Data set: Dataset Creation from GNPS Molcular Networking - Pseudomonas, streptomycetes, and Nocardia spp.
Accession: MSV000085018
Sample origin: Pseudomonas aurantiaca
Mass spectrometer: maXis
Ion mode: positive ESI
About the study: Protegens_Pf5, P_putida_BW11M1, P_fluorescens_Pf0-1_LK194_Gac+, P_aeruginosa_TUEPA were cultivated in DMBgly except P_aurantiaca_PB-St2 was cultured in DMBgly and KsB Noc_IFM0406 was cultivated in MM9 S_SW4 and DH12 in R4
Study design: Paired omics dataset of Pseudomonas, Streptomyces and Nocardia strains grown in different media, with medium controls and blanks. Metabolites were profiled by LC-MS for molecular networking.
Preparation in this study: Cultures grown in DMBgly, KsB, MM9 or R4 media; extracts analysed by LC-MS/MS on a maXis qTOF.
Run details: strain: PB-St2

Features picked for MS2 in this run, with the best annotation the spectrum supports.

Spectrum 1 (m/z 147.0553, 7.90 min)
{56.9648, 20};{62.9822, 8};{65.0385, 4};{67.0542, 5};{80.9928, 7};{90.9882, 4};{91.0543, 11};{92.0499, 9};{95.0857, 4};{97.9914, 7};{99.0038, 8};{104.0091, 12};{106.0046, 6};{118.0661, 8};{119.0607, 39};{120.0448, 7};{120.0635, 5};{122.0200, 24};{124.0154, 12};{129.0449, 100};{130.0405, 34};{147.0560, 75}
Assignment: Likely formula C8H6N2O ([M+H]+, ion C8H7N2O+).
Candidates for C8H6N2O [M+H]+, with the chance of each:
- quinoxalin-2-ol, Oc1cnc2ccccc2n1 20%
- something else 80%
Annotated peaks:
- 65.0385 = C5H5+ (loss of C3H2N2O)
- 91.0543 = C7H7+ (loss of CN2O)
- 92.0499 = C6H6N+ (loss of C2HNO)
- 119.0607 = C7H7N2+ (loss of CO)
- 120.0448 = C7H6NO+ (loss of HCN)
- 129.0449 = C8H5N2+ (loss of H2O)
- 147.0560 = C8H7N2O+ (precursor)

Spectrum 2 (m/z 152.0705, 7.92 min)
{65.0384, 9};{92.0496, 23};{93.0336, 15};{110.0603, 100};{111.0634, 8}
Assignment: Likely formula C8H9NO2 ([M+H]+, ion C8H10NO2+).
Candidates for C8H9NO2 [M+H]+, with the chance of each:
- Acetaminophen, CC(=O)Nc1ccc(O)cc1 43%
- 2-Acetamidophenol, CC(=O)Nc1ccccc1O 18%
- something else 39%
Annotated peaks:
- 65.0384 = C5H5+ (loss of C3H5NO2)
- 92.0496 = C6H6N+ (loss of C2H4O2)
- 93.0336 = C6H5O+ (loss of C2H5NO)
- 110.0603 = C6H8NO+ (loss of C2H2O)

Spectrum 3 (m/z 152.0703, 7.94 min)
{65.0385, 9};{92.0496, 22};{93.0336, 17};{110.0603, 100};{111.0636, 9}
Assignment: Best structure, with high confidence: Acetaminophen, CC(=O)Nc1ccc(O)cc1 (C8H9NO2, [M+H]+).
Candidates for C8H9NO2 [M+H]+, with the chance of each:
- Acetaminophen, CC(=O)Nc1ccc(O)cc1 91%
- something else 9%
Annotated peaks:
- 65.0385 = C5H5+ (loss of C3H5NO2)
- 92.0496 = C6H6N+ (loss of C2H4O2)
- 93.0336 = C6H5O+ (loss of C2H5NO)
- 110.0603 = C6H8NO+ (loss of C2H2O)
